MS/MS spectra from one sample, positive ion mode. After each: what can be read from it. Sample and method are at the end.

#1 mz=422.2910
medium (4–15 %): [243.1389 323.2378 [C23H31O+ loss of CH9NO4] 333.2224 [C24H29O+ loss of H11NO4]]
strong (15–50 %): [351.2330 [C24H31O2+ loss of H9NO3] 387.2543 [C24H35O4+ loss of H2O + NH3]]
very strong (> 50 %): [369.2436 [C24H33O3+ loss of 2 H2O + NH3]]
Call: The ion is C24H40NO5+. Elutes at 1048 s.

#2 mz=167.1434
strong (15–50 %): [121.1018 [C9H13+ loss of C2H6O] 123.1174 [C9H15+ loss of C2H4O] 149.0966 149.1330 [C11H17+ loss of H2O] 93.0707 [C7H9+ loss of C4H10O] 85.0656 [C5H9O+ loss of C6H10] 149.0238 109.1019 [C8H13+ loss of C3H6O]]
very strong (> 50 %): [167.1436 [precursor] 107.0863 [C8H11+ loss of C3H8O]]
Call: The ion is C11H19O+. Elutes at 1049 s.

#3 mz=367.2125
strong (15–50 %): [123.0812 [C8H11O+] 107.0863 [C8H11+] 95.0864 [C7H11+] 119.0860 [C9H11+] 109.1019 [C8H13+] 81.0707 [C6H9+] 133.1016 [C10H13+] 165.0916 [C10H13O2+] 121.1019 [C9H13+]]
very strong (> 50 %): [137.0967 [C9H13O+]]
Call: Tentative composition C20H31O6+. Elutes at 1051 s.

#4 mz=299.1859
very strong (> 50 %): [123.0811 [C8H11O+] 121.1018 [C9H13+] 95.0863 [C7H11+] 281.0514 81.0708 [C6H9+] 245.1542 [C16H21O2+ loss of 3 H2O] 109.1018 [C8H13+] 107.0862 [C8H11+] 93.0707 [C7H9+] 113.0604 [C6H9O2+]]
Call: Likely formula C16H26O5 ([M+H]+, ion C16H27O5+). Elutes at 1051 s.
Chance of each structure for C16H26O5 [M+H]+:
  CC1CCC2(C)C(C)C(O)OC3OC4(C)CCC1C32OO4 0.09
  CC1CCC2C(C)C(O)OC3OC4(C)CCC1C32COO4 0.03
  CC1CCC2C(C)C(CO)OC3OC4(C)CCC1C32OO4 0.03
  something else 0.85

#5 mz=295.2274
strong (15–50 %): [95.0863 [C7H11+] 121.1018 [C9H13+] 109.1019 [C8H13+] 81.0708 [C6H9+] 219.1387 133.1017 [C10H13+] 107.0862 [C8H11+]]
very strong (> 50 %): [111.0811 [C7H11O+] 123.0811 [C8H11O+] 277.2170 [C18H29O2+ loss of H2O]]
Call: The ion is C18H31O3+. Elutes at 1051 s.

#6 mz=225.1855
strong (15–50 %): [119.0862 [C9H11+] 147.1175 [C11H15+ loss of C3H10O2] 107.0862 [C8H11+]]
very strong (> 50 %): [149.1331 [C11H17+ loss of C3H8O2] 189.1647 [C14H21+ loss of 2 H2O] 207.1751 [C14H23O+ loss of H2O] 207.1389 109.1019 [C8H13+] 95.0864 [C7H11+] 123.1175 [C9H15+]]
Call: The ion is C14H25O2+. Elutes at 1052 s.

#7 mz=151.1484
medium (4–15 %): [123.1175 [C9H15+ loss of C2H4]]
strong (15–50 %): [107.0863 [C8H11+ loss of C3H8] 81.0708 [C6H9+ loss of C5H10] 151.1487 [precursor] 109.0656 93.0707 [C7H9+ loss of C4H10] 67.0552 [C5H7+ loss of C6H12] 105.0706]
very strong (> 50 %): [95.0863 [C7H11+ loss of C4H8] 109.1019 [C8H13+ loss of C3H6]]
Call: The ion is C11H19+. Elutes at 1053 s.

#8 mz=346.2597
medium (4–15 %): [257.1911 [C18H25O+ loss of H11NO4] 133.1018 [C10H13+] 95.0863 [C7H11+] 293.2119 [C18H29O3+ loss of 2 H2O + NH3] 81.0707 [C6H9+] 109.1020 [C8H13+] 121.1017 [C9H13+] 163.1123 [C11H15O+] 149.0967 [C10H13O+]]
very strong (> 50 %): [275.2017 [C18H27O2+ loss of H9NO3]]
Call: Likely formula C18H32O5 ([M+NH4]+, ion C18H36NO5+). Elutes at 1053 s.

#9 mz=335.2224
strong (15–50 %): [119.0862 [C9H11+]]
very strong (> 50 %): [259.2068 [C18H27O+ loss of C2H4O3] 335.2225 [precursor] 299.2019 [C20H27O2+ loss of 2 H2O] 271.2067 [C19H27O+ loss of CH2O2 + H2O] 289.2169 [C19H29O2+ loss of CH2O2] 317.2130 [C20H29O3+ loss of H2O] 95.0864 [C7H11+] 81.0707 [C6H9+] 109.1019 [C8H13+]]
Call: The ion is C20H31O4+. Elutes at 1053 s.

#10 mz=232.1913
medium (4–15 %): [109.1018 [C8H13+] 169.1592 [C11H21O+ loss of CH5NO2] 73.0657 [C4H9O+] 111.1174 [C8H15+] 215.1646 [C12H23O3+ loss of NH3] 81.0707 [C6H9+] 69.0708 [C5H9+] 97.1019 [C7H13+]]
strong (15–50 %): [95.0863 [C7H11+]]
very strong (> 50 %): [151.1486 [C11H19+ loss of CH7NO3]]
Call: The ion is C12H26NO3+. Elutes at 1054 s.

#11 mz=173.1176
medium (4–15 %): [95.0863 [C7H11+ loss of C2H6O3] 173.1178 [precursor] 81.0708 [C6H9+ loss of C3H8O3] 155.1072 [C9H15O2+ loss of H2O] 83.0863 [C6H11+ loss of C3H6O3] 119.0861 [C9H11+ loss of 3 H2O] 85.0655 [C5H9O+ loss of C4H8O2] 71.0501 [C4H7O+]]
very strong (> 50 %): [109.1018 [C8H13+ loss of CH2O2 + H2O] 67.0552 [C5H7+]]
Call: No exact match. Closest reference: FA 9:2 ([M+H]+ 155.1067), shifted by +18.0106 (+H2O). That gives C9H17O3+. Reads as water added: a hydrated form, or a less dehydrated ion of the same compound. Treat the relationship as a lead only. Elutes at 1054 s.

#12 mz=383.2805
very strong (> 50 %): [135.1173 [C10H15+] 147.1173 [C11H15+] 109.1018 [C8H13+] 107.0862 [C8H11+] 95.0863 [C7H11+] 133.1017 [C10H13+] 119.0861 [C9H11+] 121.1017 [C9H13+] 81.0707 [C6H9+] 93.0706 [C7H9+]]
Call: Likely formula C22H38O5 ([M+H]+, ion C22H39O5+). Elutes at 1054 s.

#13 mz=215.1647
medium (4–15 %): [81.0707 [C6H9+] 83.0864 [C6H11+] 97.1019 [C7H13+]]
strong (15–50 %): [95.0862 [C7H11+] 109.1018 [C8H13+] 69.0708 [C5H9+] 73.0657 [C4H9O+] 111.1175 [C8H15+]]
very strong (> 50 %): [151.1486 [C11H19+ loss of CH2O2 + H2O]]
Call: Likely formula C12H22O3 ([M+H]+, ion C12H23O3+). Elutes at 1056 s.

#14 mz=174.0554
medium (4–15 %): [109.1019 67.0553 118.0658 [C8H8N+ loss of C2O2]]
strong (15–50 %): [132.0450 [C8H6NO+ loss of C2H2O]]
very strong (> 50 %): [174.0556 [precursor] 146.0606 [C9H8NO+ loss of CO]]
Call: The ion is C10H8NO2+. Class: Indoles and derivatives. Elutes at 1058 s.
Chance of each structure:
  (2-oxo-2,3-dihydro-1H-indol-3-yl)acetic acid, O=C(O)CC1C(O)=Nc2ccccc21 as [M+H-H2O]+ 0.25
  1,8b-dihydrofuro[2,3-b]indol-2-one, O=C1CC2C(=Nc3ccccc32)O1 as [M+H]+ 0.04
  something else 0.71

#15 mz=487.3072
very strong (> 50 %): [161.1332 [C12H17+] 187.1490 [C14H19+] 173.1332 [C13H17+] 423.2905 [C28H39O3+ loss of CH2O2 + H2O] 199.1491 [C15H19+] 159.1175 [C12H15+] 119.0862 [C9H11+] 145.1017 [C11H13+] 245.1546 [C16H21O2+] 441.3008 [C28H41O4+ loss of CH2O2]]
Call: The ion is C29H43O6+. Elutes at 1059 s.

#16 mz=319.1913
medium (4–15 %): [219.1026 [C13H15O3+] 109.1019 [C8H13+] 93.0706 [C7H9+]]
strong (15–50 %): [97.1020 [C7H13+] 177.0918 [C11H13O2+] 301.1810 [C19H25O3+ loss of H2O] 149.0967 [C10H13O+] 191.1075 [C12H15O2+]]
very strong (> 50 %): [165.0917 [C10H13O2+] 203.1075 [C13H15O2+]]
Call: The ion is C19H27O4+. Elutes at 1060 s.

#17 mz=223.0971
medium (4–15 %): [93.0706 [C7H9+] 205.1595 81.0707 [C6H9+] 177.1644]
strong (15–50 %): [149.1329 107.0862 [C8H11+] 109.1018 [C8H13+] 95.0862 [C7H11+] 121.1017 [C9H13+]]
very strong (> 50 %): [149.0238 [C8H5O3+ loss of C4H10O]]
Call: Likely formula C12H14O4 ([M+H]+, ion C12H15O4+). Elutes at 1061 s.

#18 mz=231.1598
medium (4–15 %): [107.0863 [C8H11+] 185.1332 95.0863 [C7H11+] 91.0550 [C7H7+]]
strong (15–50 %): [57.0709 [C4H9+] 149.1331 [C11H17+ loss of CH6O4] 109.1019 [C8H13+] 167.1436 [C11H19O+ loss of CH2O2 + H2O] 105.0706 [C8H9+]]
very strong (> 50 %): [127.1123 [C8H15O+]]
Call: Likely formula C12H22O4 ([M+H]+, ion C12H23O4+). Elutes at 1064 s.
Chance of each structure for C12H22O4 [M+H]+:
  CCCCCCCC(=O)CC(O)CC(=O)O (in silico) 0.19
  something else 0.81

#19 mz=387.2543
medium (4–15 %): [351.2334 [C24H31O2+ loss of 2 H2O] 387.2551 [precursor] 175.1126 [C12H15O+] 333.2226 [C24H29O+ loss of 3 H2O] 315.1950 95.0863 [C7H11+]]
very strong (> 50 %): [369.2434 [C24H33O3+ loss of H2O]]
Call: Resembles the [M+H-H2O]+ spectrum of 12-Ketolithocholic acid (CC(CCC(=O)O)C1CCC2C3CCC4CC(O)CCC4(C)C3CC(=O)C12C, m/z 373.2737); the precursor differs by +O -H2. Ion formula C24H35O4+. The link is tentative. Elutes at 1066 s.

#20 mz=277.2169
strong (15–50 %): [81.0707 [C6H9+] 109.1019 [C8H13+] 67.0552 [C5H7+] 107.0862 [C8H11+]]
very strong (> 50 %): [121.1018 [C9H13+] 135.1173 [C10H15+] 277.2181 [precursor] 235.1700 [C15H23O2+ loss of C3H6] 93.0707 [C7H9+] 95.0863 [C7H11+]]
Call: The ion is C18H29O2+. Elutes at 1067 s.

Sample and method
Source given for the study: C57BL/6
Acquired on: Q-Exactive
Study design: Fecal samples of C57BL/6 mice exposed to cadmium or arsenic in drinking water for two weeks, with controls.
Sample metadata: method: nanoLC Q-Exactive positive DDA
Dataset: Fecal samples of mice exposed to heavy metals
